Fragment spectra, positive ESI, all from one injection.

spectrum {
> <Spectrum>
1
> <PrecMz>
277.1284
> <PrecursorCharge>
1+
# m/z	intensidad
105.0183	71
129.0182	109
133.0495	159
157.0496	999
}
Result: Neutral formula C12H20O7 ([M+H]+); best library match Triethyl citrate, SMILES CCOC(=O)CC(O)(CC(=O)OCC)C(=O)OCC. Elutes at 419 s.
Peak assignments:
  m/z 105.0183 C3H5O4+ (loss of C9H16O3)
  m/z 129.0182 C5H5O4+ (loss of C7H16O3)
  m/z 133.0495 C5H9O4+ (loss of C7H12O3)
  m/z 157.0496 C7H9O4+ (loss of C5H12O3)

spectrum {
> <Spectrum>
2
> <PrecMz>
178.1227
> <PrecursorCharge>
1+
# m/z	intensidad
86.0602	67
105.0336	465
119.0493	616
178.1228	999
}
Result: C11H16NO+; most likely C11H15NO as [M+H]+. No structure assigned. Elutes at 421 s.
Peak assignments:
  m/z 86.0602 C4H8NO+ (loss of C7H8)
  m/z 105.0336 C7H5O+ (loss of C4H11N)
  m/z 119.0493 C8H7O+ (loss of C3H9N)
  m/z 178.1228 C11H16NO+ (precursor)

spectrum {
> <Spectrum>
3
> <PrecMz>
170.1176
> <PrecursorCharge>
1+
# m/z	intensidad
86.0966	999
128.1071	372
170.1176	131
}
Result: Ion formula C9H16NO2+; adduct and structure open. Possibly formed in the source. Elutes at 422 s.
Peak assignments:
  m/z 86.0966 C5H12N+ (loss of C4H4O2)
  m/z 128.1071 C7H14NO+ (loss of C2H2O)
  m/z 170.1176 C9H16NO2+ (precursor)

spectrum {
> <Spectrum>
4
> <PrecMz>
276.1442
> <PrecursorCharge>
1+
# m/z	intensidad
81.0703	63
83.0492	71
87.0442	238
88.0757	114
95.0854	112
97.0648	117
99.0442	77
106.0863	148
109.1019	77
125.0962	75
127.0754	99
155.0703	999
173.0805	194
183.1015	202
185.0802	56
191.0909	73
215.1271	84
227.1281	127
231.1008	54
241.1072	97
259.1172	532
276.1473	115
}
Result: Ion formula C12H22NO6+; adduct and structure open. Elutes at 422 s.
Peak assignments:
  m/z 81.0703 C6H9+ (loss of C6H13NO6)
  m/z 83.0492 C5H7O+ (loss of C7H15NO5)
  m/z 87.0442 C4H7O2+ (loss of C8H15NO4)
  m/z 95.0854 C7H11+ (loss of C5H11NO6)
  m/z 97.0648 C6H9O+ (loss of C6H13NO5)
  m/z 99.0442 C5H7O2+ (loss of C7H15NO4)
  m/z 109.1019 C8H13+ (loss of C4H9NO6)
  m/z 125.0962 C8H13O+ (loss of C4H9NO5)
  m/z 127.0754 C7H11O2+ (loss of C5H11NO4)
  m/z 155.0703 C8H11O3+ (loss of C4H11NO3)
  m/z 173.0805 C8H13O4+ (loss of C4H9NO2)
  m/z 183.1015 C10H15O3+ (loss of C2H7NO3)
  m/z 185.0802 C9H13O4+ (loss of C3H9NO2)
  m/z 191.0909 C8H15O5+ (loss of C4H7NO)
  m/z 215.1271 C11H19O4+ (loss of CH3NO2)
  m/z 241.1072 C12H17O5+ (loss of H2O + NH3)
  m/z 259.1172 C12H19O6+ (loss of NH3)
  m/z 276.1473 C12H22NO6+ (precursor)

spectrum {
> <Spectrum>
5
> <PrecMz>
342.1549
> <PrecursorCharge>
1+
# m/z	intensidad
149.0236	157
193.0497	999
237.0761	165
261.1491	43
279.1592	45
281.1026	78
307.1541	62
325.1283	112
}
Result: C16H24NO7+; most likely C16H20O7 as [M+NH4]+. No structure assigned. Elutes at 424 s.
Peak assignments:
  m/z 149.0236 C8H5O3+ (loss of C8H19NO4)
  m/z 193.0497 C10H9O4+ (loss of C6H15NO3)
  m/z 237.0761 C12H13O5+ (loss of C4H11NO2)
  m/z 281.1026 C14H17O6+ (loss of C2H7NO)
  m/z 325.1283 C16H21O7+ (loss of NH3)
Candidates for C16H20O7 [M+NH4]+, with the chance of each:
  0.27 O=C1OCCOCCOCCOCCOC(=O)c2cccc1c2
  0.08 O=C1OCCOCCOCCOCCOC(=O)c2ccccc21
  0.04 O=C1OCCOCCOCCOCCOC(=O)c2ccc1cc2
  0.61 something else

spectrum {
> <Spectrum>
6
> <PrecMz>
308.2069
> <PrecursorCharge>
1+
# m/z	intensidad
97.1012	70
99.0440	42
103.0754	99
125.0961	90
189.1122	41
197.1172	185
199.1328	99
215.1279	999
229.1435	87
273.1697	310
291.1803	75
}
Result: C14H30NO6+; most likely C14H26O6 as [M+NH4]+. No structure assigned. Elutes at 426 s.
Peak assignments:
  m/z 97.1012 C7H13+
  m/z 99.0440 C5H7O2+
  m/z 103.0754 C5H11O2+
  m/z 125.0961 C8H13O+ (loss of C6H17NO5)
  m/z 189.1122 C9H17O4+ (loss of C5H13NO2)
  m/z 197.1172 C11H17O3+ (loss of C3H13NO3)
  m/z 199.1328 C11H19O3+ (loss of C3H11NO3)
  m/z 215.1279 C11H19O4+ (loss of C3H11NO2)
  m/z 229.1435 C12H21O4+ (loss of C2H9NO2)
  m/z 273.1697 C14H25O5+ (loss of H2O + NH3)
  m/z 291.1803 C14H27O6+ (loss of NH3)
Candidates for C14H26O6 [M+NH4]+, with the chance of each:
  0.13 COCCOCCOC(=O)CCCCCCCC(=O)O (in silico)
  0.87 something else

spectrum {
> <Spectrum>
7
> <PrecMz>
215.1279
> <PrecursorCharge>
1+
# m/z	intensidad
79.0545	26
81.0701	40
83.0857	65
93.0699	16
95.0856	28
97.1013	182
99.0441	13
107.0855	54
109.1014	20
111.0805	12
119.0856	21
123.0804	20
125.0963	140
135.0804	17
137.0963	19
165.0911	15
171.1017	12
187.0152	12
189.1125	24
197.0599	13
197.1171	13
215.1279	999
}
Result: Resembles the [M+H]+ spectrum of Azelaic acid (O=C(O)CCCCCCCC(=O)O, m/z 189.1121); the precursor differs by +C2H2. Likely C11H18O4, observed as [M+H]+. The scaffold is a hypothesis. May be an in-source fragment of scan 6. Elutes at 427 s.
Peak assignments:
  m/z 79.0545 C6H7+ (loss of C5H12O4)
  m/z 81.0701 C6H9+ (loss of C5H10O4)
  m/z 83.0857 C6H11+ (loss of C5H8O4)
  m/z 93.0699 C7H9+ (loss of C4H10O4)
  m/z 95.0856 C7H11+ (loss of C4H8O4)
  m/z 97.1013 C7H13+ (loss of C4H6O4)
  m/z 99.0441 C5H7O2+ (loss of C6H12O2)
  m/z 107.0855 C8H11+ (loss of C3H8O4)
  m/z 109.1014 C8H13+ (loss of C3H6O4)
  m/z 111.0805 C7H11O+ (loss of C4H8O3)
  m/z 119.0856 C9H11+ (loss of C2H8O4)
  m/z 125.0963 C8H13O+ (loss of C3H6O3)
  m/z 135.0804 C9H11O+ (loss of C2H8O3)
  m/z 137.0963 C9H13O+ (loss of C2H6O3)
  m/z 171.1017 C9H15O3+ (loss of C2H4O)
  m/z 189.1125 C9H17O4+ (loss of C2H2)
  m/z 197.1171 C11H17O3+ (loss of H2O)
  m/z 215.1279 C11H19O4+ (precursor)

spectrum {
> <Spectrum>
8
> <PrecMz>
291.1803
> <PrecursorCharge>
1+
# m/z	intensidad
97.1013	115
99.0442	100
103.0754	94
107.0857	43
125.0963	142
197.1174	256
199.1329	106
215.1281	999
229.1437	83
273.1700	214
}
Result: Ion formula C14H27O6+; adduct and structure open. Elutes at 428 s.
Peak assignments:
  m/z 97.1013 C7H13+ (loss of C7H14O6)
  m/z 99.0442 C5H7O2+ (loss of C9H20O4)
  m/z 103.0754 C5H11O2+ (loss of C9H16O4)
  m/z 107.0857 C8H11+ (loss of C6H16O6)
  m/z 125.0963 C8H13O+ (loss of C6H14O5)
  m/z 197.1174 C11H17O3+ (loss of C3H10O3)
  m/z 199.1329 C11H19O3+ (loss of C3H8O3)
  m/z 215.1281 C11H19O4+ (loss of C3H8O2)
  m/z 229.1437 C12H21O4+ (loss of C2H6O2)
  m/z 273.1700 C14H25O5+ (loss of H2O)

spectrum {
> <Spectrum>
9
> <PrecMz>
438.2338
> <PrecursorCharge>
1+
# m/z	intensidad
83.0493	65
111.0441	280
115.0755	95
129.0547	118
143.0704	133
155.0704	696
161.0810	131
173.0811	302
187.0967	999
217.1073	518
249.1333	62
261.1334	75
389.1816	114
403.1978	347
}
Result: C19H36NO10+; most likely C19H32O10 as [M+NH4]+. No structure assigned. Class: Carboxylic acids and derivatives. Elutes at 429 s.
Peak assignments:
  m/z 83.0493 C5H7O+
  m/z 111.0441 C6H7O2+
  m/z 115.0755 C6H11O2+
  m/z 129.0547 C6H9O3+
  m/z 143.0704 C7H11O3+
  m/z 155.0704 C8H11O3+
  m/z 161.0810 C7H13O4+
  m/z 173.0811 C8H13O4+
  m/z 187.0967 C9H15O4+
  m/z 217.1073 C10H17O5+
  m/z 249.1333 C11H21O6+ (loss of C8H15NO4)
  m/z 261.1334 C12H21O6+ (loss of C7H15NO4)
  m/z 389.1816 C18H29O9+ (loss of CH7NO)
  m/z 403.1978 C19H31O9+ (loss of H2O + NH3)

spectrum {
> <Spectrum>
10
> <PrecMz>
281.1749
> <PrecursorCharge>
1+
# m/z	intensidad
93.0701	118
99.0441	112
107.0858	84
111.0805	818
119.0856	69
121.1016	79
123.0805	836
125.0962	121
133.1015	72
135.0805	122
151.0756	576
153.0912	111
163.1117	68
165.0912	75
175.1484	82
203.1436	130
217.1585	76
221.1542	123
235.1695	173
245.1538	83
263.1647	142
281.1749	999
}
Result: Ion formula C16H25O4+; adduct and structure open. Elutes at 430 s.
Peak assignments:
  m/z 93.0701 C7H9+ (loss of C9H16O4)
  m/z 99.0441 C5H7O2+ (loss of C11H18O2)
  m/z 107.0858 C8H11+ (loss of C8H14O4)
  m/z 111.0805 C7H11O+ (loss of C9H14O3)
  m/z 119.0856 C9H11+ (loss of C7H14O4)
  m/z 121.1016 C9H13+ (loss of C7H12O4)
  m/z 123.0805 C8H11O+ (loss of C8H14O3)
  m/z 125.0962 C8H13O+ (loss of C8H12O3)
  m/z 133.1015 C10H13+ (loss of C6H12O4)
  m/z 135.0805 C9H11O+ (loss of C7H14O3)
  m/z 151.0756 C9H11O2+ (loss of C7H14O2)
  m/z 153.0912 C9H13O2+ (loss of C7H12O2)
  m/z 163.1117 C11H15O+ (loss of C5H10O3)
  m/z 165.0912 C10H13O2+ (loss of C6H12O2)
  m/z 175.1484 C13H19+ (loss of C3H6O4)
  m/z 203.1436 C14H19O+ (loss of C2H6O3)
  m/z 217.1585 C15H21O+ (loss of CH2O2 + H2O)
  m/z 221.1542 C14H21O2+ (loss of C2H4O2)
  m/z 235.1695 C15H23O2+ (loss of CH2O2)
  m/z 245.1538 C16H21O2+ (loss of 2 H2O)
  m/z 263.1647 C16H23O3+ (loss of H2O)
  m/z 281.1749 C16H25O4+ (precursor)

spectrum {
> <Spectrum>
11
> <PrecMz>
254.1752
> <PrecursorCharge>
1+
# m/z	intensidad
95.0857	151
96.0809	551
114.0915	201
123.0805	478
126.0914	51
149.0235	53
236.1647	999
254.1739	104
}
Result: Ion formula C14H24NO3+; adduct and structure open. Elutes at 430 s.
Peak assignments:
  m/z 95.0857 C7H11+ (loss of C7H13NO3)
  m/z 96.0809 C6H10N+ (loss of C8H14O3)
  m/z 114.0915 C6H12NO+ (loss of C8H12O2)
  m/z 123.0805 C8H11O+ (loss of C6H13NO2)
  m/z 126.0914 C7H12NO+ (loss of C7H12O2)
  m/z 236.1647 C14H22NO2+ (loss of H2O)
  m/z 254.1739 C14H24NO3+ (precursor)

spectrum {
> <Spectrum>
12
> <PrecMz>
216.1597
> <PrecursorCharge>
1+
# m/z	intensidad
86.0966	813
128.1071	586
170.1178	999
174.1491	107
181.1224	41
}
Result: C11H21NO3, seen as [M+H]+; assigned to Ethyl 3-(N-butylacetamido)propionate, CCCCN(CCC(=O)OCC)C(C)=O. Elutes at 433 s.
Peak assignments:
  m/z 86.0966 C5H12N+ (loss of C6H10O3)
  m/z 128.1071 C7H14NO+ (loss of C4H8O2)
  m/z 170.1178 C9H16NO2+ (loss of C2H6O)
  m/z 174.1491 C9H20NO2+ (loss of C2H2O)
  m/z 181.1224 C11H17O2+ (loss of H2O + NH3)
Candidates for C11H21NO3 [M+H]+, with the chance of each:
  0.96 Ethyl 3-(N-butylacetamido)propionate, CCCCN(CCC(=O)OCC)C(C)=O
  0.04 something else

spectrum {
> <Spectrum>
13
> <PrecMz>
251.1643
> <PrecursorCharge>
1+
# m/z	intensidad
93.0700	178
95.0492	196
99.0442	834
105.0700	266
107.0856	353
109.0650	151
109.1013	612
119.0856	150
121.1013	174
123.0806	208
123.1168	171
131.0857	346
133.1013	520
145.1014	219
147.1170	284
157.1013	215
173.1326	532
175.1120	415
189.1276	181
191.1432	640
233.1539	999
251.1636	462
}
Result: Ion formula C15H23O3+; adduct and structure open. Elutes at 434 s.
Peak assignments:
  m/z 93.0700 C7H9+ (loss of C8H14O3)
  m/z 95.0492 C6H7O+ (loss of C9H16O2)
  m/z 99.0442 C5H7O2+ (loss of C10H16O)
  m/z 105.0700 C8H9+ (loss of C7H14O3)
  m/z 107.0856 C8H11+ (loss of C7H12O3)
  m/z 109.0650 C7H9O+ (loss of C8H14O2)
  m/z 109.1013 C8H13+ (loss of C7H10O3)
  m/z 119.0856 C9H11+ (loss of C6H12O3)
  m/z 121.1013 C9H13+ (loss of C6H10O3)
  m/z 123.0806 C8H11O+ (loss of C7H12O2)
  m/z 123.1168 C9H15+ (loss of C6H8O3)
  m/z 131.0857 C10H11+ (loss of C5H12O3)
  m/z 133.1013 C10H13+ (loss of C5H10O3)
  m/z 145.1014 C11H13+ (loss of C4H10O3)
  m/z 147.1170 C11H15+ (loss of C4H8O3)
  m/z 157.1013 C12H13+ (loss of C3H10O3)
  m/z 173.1326 C13H17+ (loss of C2H6O3)
  m/z 175.1120 C12H15O+ (loss of C3H8O2)
  m/z 189.1276 C13H17O+ (loss of C2H6O2)
  m/z 191.1432 C13H19O+ (loss of C2H4O2)
  m/z 233.1539 C15H21O2+ (loss of H2O)
  m/z 251.1636 C15H23O3+ (precursor)

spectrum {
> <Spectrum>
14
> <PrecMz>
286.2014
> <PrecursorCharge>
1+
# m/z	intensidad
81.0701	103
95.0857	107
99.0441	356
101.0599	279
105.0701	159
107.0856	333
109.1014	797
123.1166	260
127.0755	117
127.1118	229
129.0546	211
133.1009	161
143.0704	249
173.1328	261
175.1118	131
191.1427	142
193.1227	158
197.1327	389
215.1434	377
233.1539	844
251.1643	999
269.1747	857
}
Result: C15H28NO4+; most likely C15H24O4 as [M+NH4]+. No structure assigned. Elutes at 434 s.
Peak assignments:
  m/z 81.0701 C6H9+
  m/z 95.0857 C7H11+ (loss of C8H17NO4)
  m/z 99.0441 C5H7O2+ (loss of C10H21NO2)
  m/z 101.0599 C5H9O2+ (loss of C10H19NO2)
  m/z 105.0701 C8H9+ (loss of C7H19NO4)
  m/z 107.0856 C8H11+ (loss of C7H17NO4)
  m/z 109.1014 C8H13+ (loss of C7H15NO4)
  m/z 123.1166 C9H15+ (loss of C6H13NO4)
  m/z 127.0755 C7H11O2+ (loss of C8H17NO2)
  m/z 127.1118 C8H15O+ (loss of C7H13NO3)
  m/z 129.0546 C6H9O3+ (loss of C9H19NO)
  m/z 133.1009 C10H13+ (loss of C5H15NO4)
  m/z 143.0704 C7H11O3+ (loss of C8H17NO)
  m/z 173.1328 C13H17+ (loss of C2H11NO4)
  m/z 175.1118 C12H15O+ (loss of C3H13NO3)
  m/z 191.1427 C13H19O+ (loss of C2H9NO3)
  m/z 193.1227 C12H17O2+ (loss of C3H11NO2)
  m/z 197.1327 C15H17+ (loss of H11NO4)
  m/z 215.1434 C15H19O+ (loss of H9NO3)
  m/z 233.1539 C15H21O2+ (loss of 2 H2O + NH3)
  m/z 251.1643 C15H23O3+ (loss of H2O + NH3)
  m/z 269.1747 C15H25O4+ (loss of NH3)

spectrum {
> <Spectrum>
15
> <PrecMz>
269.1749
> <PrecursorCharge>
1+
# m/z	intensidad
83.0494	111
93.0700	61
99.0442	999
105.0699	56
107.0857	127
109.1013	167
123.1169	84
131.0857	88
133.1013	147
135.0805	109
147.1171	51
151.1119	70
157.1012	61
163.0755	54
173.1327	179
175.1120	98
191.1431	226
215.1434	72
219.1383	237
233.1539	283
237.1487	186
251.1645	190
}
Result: Ion formula C15H25O4+; adduct and structure open. Elutes at 434 s.
Peak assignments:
  m/z 83.0494 C5H7O+ (loss of C10H18O3)
  m/z 93.0700 C7H9+ (loss of C8H16O4)
  m/z 99.0442 C5H7O2+ (loss of C10H18O2)
  m/z 105.0699 C8H9+ (loss of C7H16O4)
  m/z 107.0857 C8H11+ (loss of C7H14O4)
  m/z 109.1013 C8H13+ (loss of C7H12O4)
  m/z 123.1169 C9H15+ (loss of C6H10O4)
  m/z 131.0857 C10H11+ (loss of C5H14O4)
  m/z 133.1013 C10H13+ (loss of C5H12O4)
  m/z 135.0805 C9H11O+ (loss of C6H14O3)
  m/z 147.1171 C11H15+ (loss of C4H10O4)
  m/z 151.1119 C10H15O+ (loss of C5H10O3)
  m/z 157.1012 C12H13+ (loss of C3H12O4)
  m/z 173.1327 C13H17+ (loss of C2H8O4)
  m/z 175.1120 C12H15O+ (loss of C3H10O3)
  m/z 191.1431 C13H19O+ (loss of C2H6O3)
  m/z 215.1434 C15H19O+ (loss of 3 H2O)
  m/z 219.1383 C14H19O2+ (loss of CH6O2)
  m/z 233.1539 C15H21O2+ (loss of 2 H2O)
  m/z 237.1487 C14H21O3+ (loss of CH4O)
  m/z 251.1645 C15H23O3+ (loss of H2O)

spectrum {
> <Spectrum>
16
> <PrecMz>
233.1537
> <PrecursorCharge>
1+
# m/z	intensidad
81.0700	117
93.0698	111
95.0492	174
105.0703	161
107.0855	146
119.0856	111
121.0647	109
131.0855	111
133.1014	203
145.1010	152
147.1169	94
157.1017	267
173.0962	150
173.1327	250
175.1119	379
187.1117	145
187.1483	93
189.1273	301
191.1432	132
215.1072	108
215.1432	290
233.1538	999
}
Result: Ion formula C15H21O2+; adduct and structure open. Elutes at 435 s.
Peak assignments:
  m/z 81.0700 C6H9+ (loss of C9H12O2)
  m/z 93.0698 C7H9+ (loss of C8H12O2)
  m/z 95.0492 C6H7O+ (loss of C9H14O)
  m/z 105.0703 C8H9+ (loss of C7H12O2)
  m/z 107.0855 C8H11+ (loss of C7H10O2)
  m/z 119.0856 C9H11+ (loss of C6H10O2)
  m/z 121.0647 C8H9O+ (loss of C7H12O)
  m/z 131.0855 C10H11+ (loss of C5H10O2)
  m/z 133.1014 C10H13+ (loss of C5H8O2)
  m/z 145.1010 C11H13+ (loss of C4H8O2)
  m/z 147.1169 C11H15+ (loss of C4H6O2)
  m/z 157.1017 C12H13+ (loss of C3H8O2)
  m/z 173.0962 C12H13O+ (loss of C3H8O)
  m/z 173.1327 C13H17+ (loss of C2H4O2)
  m/z 175.1119 C12H15O+ (loss of C3H6O)
  m/z 187.1117 C13H15O+ (loss of C2H6O)
  m/z 187.1483 C14H19+ (loss of CH2O2)
  m/z 189.1273 C13H17O+ (loss of C2H4O)
  m/z 191.1432 C13H19O+ (loss of C2H2O)
  m/z 215.1432 C15H19O+ (loss of H2O)
  m/z 233.1538 C15H21O2+ (precursor)

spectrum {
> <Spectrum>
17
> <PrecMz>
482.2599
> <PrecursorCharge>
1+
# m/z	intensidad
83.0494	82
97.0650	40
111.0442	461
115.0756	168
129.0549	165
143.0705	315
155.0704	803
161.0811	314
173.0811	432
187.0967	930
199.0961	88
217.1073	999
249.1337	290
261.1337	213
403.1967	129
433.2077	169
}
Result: C21H40NO11+; most likely C21H36O11 as [M+NH4]+. No structure assigned. Elutes at 437 s.
Peak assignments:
  m/z 83.0494 C5H7O+
  m/z 97.0650 C6H9O+
  m/z 111.0442 C6H7O2+
  m/z 115.0756 C6H11O2+
  m/z 129.0549 C6H9O3+
  m/z 143.0705 C7H11O3+
  m/z 155.0704 C8H11O3+
  m/z 161.0811 C7H13O4+
  m/z 173.0811 C8H13O4+
  m/z 187.0967 C9H15O4+
  m/z 199.0961 C10H15O4+
  m/z 217.1073 C10H17O5+
  m/z 249.1337 C11H21O6+
  m/z 261.1337 C12H21O6+
  m/z 403.1967 C19H31O9+ (loss of C2H9NO2)
  m/z 433.2077 C20H33O10+ (loss of CH7NO)

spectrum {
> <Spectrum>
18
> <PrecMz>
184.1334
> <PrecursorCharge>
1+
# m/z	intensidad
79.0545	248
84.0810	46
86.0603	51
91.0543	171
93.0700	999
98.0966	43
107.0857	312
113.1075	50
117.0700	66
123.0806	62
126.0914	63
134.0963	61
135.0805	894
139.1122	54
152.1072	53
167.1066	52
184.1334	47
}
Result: Ion formula C10H18NO2+; adduct and structure open. Elutes at 439 s.
Peak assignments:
  m/z 79.0545 C6H7+ (loss of C4H11NO2)
  m/z 84.0810 C5H10N+ (loss of C5H8O2)
  m/z 86.0603 C4H8NO+ (loss of C6H10O)
  m/z 91.0543 C7H7+ (loss of C3H11NO2)
  m/z 93.0700 C7H9+ (loss of C3H9NO2)
  m/z 98.0966 C6H12N+ (loss of C4H6O2)
  m/z 107.0857 C8H11+ (loss of C2H7NO2)
  m/z 117.0700 C9H9+ (loss of CH9NO2)
  m/z 123.0806 C8H11O+ (loss of C2H7NO)
  m/z 126.0914 C7H12NO+ (loss of C3H6O)
  m/z 134.0963 C9H12N+ (loss of CH6O2)
  m/z 135.0805 C9H11O+ (loss of CH7NO)
  m/z 139.1122 C9H15O+ (loss of CH3NO)
  m/z 152.1072 C9H14NO+ (loss of CH4O)
  m/z 167.1066 C10H15O2+ (loss of NH3)
  m/z 184.1334 C10H18NO2+ (precursor)

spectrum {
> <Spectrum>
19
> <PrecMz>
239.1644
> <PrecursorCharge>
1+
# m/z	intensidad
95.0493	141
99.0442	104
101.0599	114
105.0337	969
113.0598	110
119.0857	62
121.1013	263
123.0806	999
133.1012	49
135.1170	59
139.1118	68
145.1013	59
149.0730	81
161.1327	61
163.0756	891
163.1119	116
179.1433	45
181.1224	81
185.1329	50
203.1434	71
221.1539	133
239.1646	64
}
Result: Ion formula C14H23O3+; adduct and structure open. Elutes at 440 s.
Peak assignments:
  m/z 95.0493 C6H7O+ (loss of C8H16O2)
  m/z 99.0442 C5H7O2+ (loss of C9H16O)
  m/z 101.0599 C5H9O2+ (loss of C9H14O)
  m/z 105.0337 C7H5O+ (loss of C7H18O2)
  m/z 113.0598 C6H9O2+ (loss of C8H14O)
  m/z 119.0857 C9H11+ (loss of C5H12O3)
  m/z 121.1013 C9H13+ (loss of C5H10O3)
  m/z 123.0806 C8H11O+ (loss of C6H12O2)
  m/z 133.1012 C10H13+ (loss of C4H10O3)
  m/z 135.1170 C10H15+ (loss of C4H8O3)
  m/z 139.1118 C9H15O+ (loss of C5H8O2)
  m/z 145.1013 C11H13+ (loss of C3H10O3)
  m/z 161.1327 C12H17+ (loss of C2H6O3)
  m/z 163.1119 C11H15O+ (loss of C3H8O2)
  m/z 179.1433 C12H19O+ (loss of C2H4O2)
  m/z 181.1224 C11H17O2+ (loss of C3H6O)
  m/z 185.1329 C14H17+ (loss of 3 H2O)
  m/z 203.1434 C14H19O+ (loss of 2 H2O)
  m/z 221.1539 C14H21O2+ (loss of H2O)
  m/z 239.1646 C14H23O3+ (precursor)

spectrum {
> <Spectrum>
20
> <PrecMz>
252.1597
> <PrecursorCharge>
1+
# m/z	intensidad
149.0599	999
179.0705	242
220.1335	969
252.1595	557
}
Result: C14H22NO3+; most likely C14H21NO3 as [M+H]+. No structure assigned. Class: Benzene and substituted derivatives. Elutes at 441 s.
Peak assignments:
  m/z 149.0599 C9H9O2+ (loss of C5H13NO)
  m/z 179.0705 C10H11O3+ (loss of C4H11N)
  m/z 220.1335 C13H18NO2+ (loss of CH4O)
  m/z 252.1595 C14H22NO3+ (precursor)
Candidates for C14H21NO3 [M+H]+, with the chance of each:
  0.14 CCN(CC)C(=O)c1cccc(C(OC)OC)c1 (in silico)
  0.04 N,N-diethyl-4-methoxy-3-(methoxymethyl)benzamide, CCN(CC)C(=O)c1ccc(OC)c(COC)c1
  0.82 something else

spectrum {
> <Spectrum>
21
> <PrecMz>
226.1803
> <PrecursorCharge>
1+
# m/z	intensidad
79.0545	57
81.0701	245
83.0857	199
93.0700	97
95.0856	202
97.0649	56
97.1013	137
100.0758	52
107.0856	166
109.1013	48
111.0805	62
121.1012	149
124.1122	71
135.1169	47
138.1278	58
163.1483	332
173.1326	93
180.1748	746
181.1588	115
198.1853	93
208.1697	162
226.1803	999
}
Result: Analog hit: Brassylic acid | O=C(O)CCCCCCCCCCCC(=O)O | [M+H-H2O]+ | delta -0.9840 | +HN -O. Ion formula C13H24NO2+. Suggests O replaced by NH (such as acid to amide). The scaffold is a hypothesis. Elutes at 448 s.
Peak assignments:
  m/z 79.0545 C6H7+ (loss of C7H17NO2)
  m/z 81.0701 C6H9+ (loss of C7H15NO2)
  m/z 83.0857 C6H11+ (loss of C7H13NO2)
  m/z 93.0700 C7H9+ (loss of C6H15NO2)
  m/z 95.0856 C7H11+ (loss of C6H13NO2)
  m/z 97.0649 C6H9O+ (loss of C7H15NO)
  m/z 97.1013 C7H13+ (loss of C6H11NO2)
  m/z 100.0758 C5H10NO+ (loss of C8H14O)
  m/z 107.0856 C8H11+ (loss of C5H13NO2)
  m/z 109.1013 C8H13+ (loss of C5H11NO2)
  m/z 111.0805 C7H11O+ (loss of C6H13NO)
  m/z 121.1012 C9H13+ (loss of C4H11NO2)
  m/z 124.1122 C8H14N+ (loss of C5H10O2)
  m/z 135.1169 C10H15+ (loss of C3H9NO2)
  m/z 138.1278 C9H16N+ (loss of C4H8O2)
  m/z 163.1483 C12H19+ (loss of CH5NO2)
  m/z 173.1326 C13H17+ (loss of 2 H2O + NH3)
  m/z 180.1748 C12H22N+ (loss of CH2O2)
  m/z 181.1588 C12H21O+ (loss of CH3NO)
  m/z 208.1697 C13H22NO+ (loss of H2O)
  m/z 226.1803 C13H24NO2+ (precursor)

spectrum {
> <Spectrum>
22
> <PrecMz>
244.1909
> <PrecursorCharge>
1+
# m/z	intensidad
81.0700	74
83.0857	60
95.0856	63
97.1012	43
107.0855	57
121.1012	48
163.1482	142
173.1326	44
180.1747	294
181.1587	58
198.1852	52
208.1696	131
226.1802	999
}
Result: C13H26NO3+; most likely C13H25NO3 as [M+H]+. No structure assigned. Elutes at 448 s.
Peak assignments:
  m/z 81.0700 C6H9+ (loss of C7H17NO3)
  m/z 83.0857 C6H11+ (loss of C7H15NO3)
  m/z 95.0856 C7H11+ (loss of C6H15NO3)
  m/z 97.1012 C7H13+ (loss of C6H13NO3)
  m/z 107.0855 C8H11+ (loss of C5H15NO3)
  m/z 121.1012 C9H13+ (loss of C4H13NO3)
  m/z 163.1482 C12H19+ (loss of CH7NO3)
  m/z 173.1326 C13H17+ (loss of H9NO3)
  m/z 180.1747 C12H22N+ (loss of CH2O2 + H2O)
  m/z 181.1587 C12H21O+ (loss of CH5NO2)
  m/z 198.1852 C12H24NO+ (loss of CH2O2)
  m/z 208.1696 C13H22NO+ (loss of 2 H2O)
  m/z 226.1802 C13H24NO2+ (loss of H2O)
Candidates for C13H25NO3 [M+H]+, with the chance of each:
  0.21 13-amino-13-oxotridecanoic acid, NC(=O)CCCCCCCCCCCC(=O)O (in silico)
  0.79 something else

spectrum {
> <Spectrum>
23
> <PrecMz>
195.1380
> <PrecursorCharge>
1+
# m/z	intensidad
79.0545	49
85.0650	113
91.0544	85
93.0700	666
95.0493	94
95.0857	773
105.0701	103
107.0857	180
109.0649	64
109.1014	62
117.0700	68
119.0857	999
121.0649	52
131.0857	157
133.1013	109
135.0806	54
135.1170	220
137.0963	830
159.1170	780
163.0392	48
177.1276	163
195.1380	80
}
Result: Ion formula C12H19O2+; adduct and structure open. Elutes at 449 s.
Peak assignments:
  m/z 79.0545 C6H7+ (loss of C6H12O2)
  m/z 85.0650 C5H9O+ (loss of C7H10O)
  m/z 91.0544 C7H7+ (loss of C5H12O2)
  m/z 93.0700 C7H9+ (loss of C5H10O2)
  m/z 95.0493 C6H7O+ (loss of C6H12O)
  m/z 95.0857 C7H11+ (loss of C5H8O2)
  m/z 105.0701 C8H9+ (loss of C4H10O2)
  m/z 107.0857 C8H11+ (loss of C4H8O2)
  m/z 109.0649 C7H9O+ (loss of C5H10O)
  m/z 109.1014 C8H13+ (loss of C4H6O2)
  m/z 117.0700 C9H9+ (loss of C3H10O2)
  m/z 119.0857 C9H11+ (loss of C3H8O2)
  m/z 121.0649 C8H9O+ (loss of C4H10O)
  m/z 131.0857 C10H11+ (loss of C2H8O2)
  m/z 133.1013 C10H13+ (loss of C2H6O2)
  m/z 135.0806 C9H11O+ (loss of C3H8O)
  m/z 135.1170 C10H15+ (loss of C2H4O2)
  m/z 137.0963 C9H13O+ (loss of C3H6O)
  m/z 159.1170 C12H15+ (loss of 2 H2O)
  m/z 177.1276 C12H17O+ (loss of H2O)
  m/z 195.1380 C12H19O2+ (precursor)

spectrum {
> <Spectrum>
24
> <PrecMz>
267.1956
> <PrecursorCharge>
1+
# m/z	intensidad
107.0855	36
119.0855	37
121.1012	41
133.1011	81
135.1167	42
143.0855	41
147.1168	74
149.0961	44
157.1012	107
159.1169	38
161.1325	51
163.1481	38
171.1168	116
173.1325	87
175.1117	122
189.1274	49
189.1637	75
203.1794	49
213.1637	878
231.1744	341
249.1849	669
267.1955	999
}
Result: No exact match. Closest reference: aphidicolin, CC1(CO)C(O)CCC2(C)C1CCC1CC3CC12CCC3(O)CO ([M+H-H2O]+ 321.2424), shifted by -54.0470 (-C4H6). That gives C16H27O3+. The scaffold is a hypothesis. Elutes at 449 s.
Peak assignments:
  m/z 107.0855 C8H11+ (loss of C8H16O3)
  m/z 119.0855 C9H11+ (loss of C7H16O3)
  m/z 121.1012 C9H13+ (loss of C7H14O3)
  m/z 133.1011 C10H13+ (loss of C6H14O3)
  m/z 135.1167 C10H15+ (loss of C6H12O3)
  m/z 143.0855 C11H11+ (loss of C5H16O3)
  m/z 147.1168 C11H15+ (loss of C5H12O3)
  m/z 149.0961 C10H13O+ (loss of C6H14O2)
  m/z 161.1325 C12H17+ (loss of C4H10O3)
  m/z 171.1168 C13H15+ (loss of C3H12O3)
  m/z 173.1325 C13H17+ (loss of C3H10O3)
  m/z 189.1274 C13H17O+ (loss of C3H10O2)
  m/z 203.1794 C15H23+ (loss of CH2O2 + H2O)
  m/z 213.1637 C16H21+ (loss of 3 H2O)
  m/z 231.1744 C16H23O+ (loss of 2 H2O)
  m/z 249.1849 C16H25O2+ (loss of H2O)
  m/z 267.1955 C16H27O3+ (precursor)

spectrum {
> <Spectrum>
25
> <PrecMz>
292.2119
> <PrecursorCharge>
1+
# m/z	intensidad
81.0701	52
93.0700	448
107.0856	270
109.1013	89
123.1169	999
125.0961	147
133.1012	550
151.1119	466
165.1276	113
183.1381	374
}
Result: Ion formula C14H30NO5+; adduct and structure open. Elutes at 451 s.
Peak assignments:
  m/z 81.0701 C6H9+
  m/z 93.0700 C7H9+ (loss of C7H21NO5)
  m/z 107.0856 C8H11+ (loss of C6H19NO5)
  m/z 109.1013 C8H13+ (loss of C6H17NO5)
  m/z 123.1169 C9H15+ (loss of C5H15NO5)
  m/z 125.0961 C8H13O+ (loss of C6H17NO4)
  m/z 133.1012 C10H13+ (loss of C4H17NO5)
  m/z 151.1119 C10H15O+ (loss of C4H15NO4)
  m/z 165.1276 C11H17O+ (loss of C3H13NO4)
  m/z 183.1381 C11H19O2+ (loss of C3H11NO3)

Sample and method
Source given for the study: environmental samples
Acquired on: Q Exactive
Material: reef water dissolved organic matter
Setting: coral reef
Project: Moorea2021 Diel PearlJam Recharge
Keywords: Coral reefs, DOM
Accession: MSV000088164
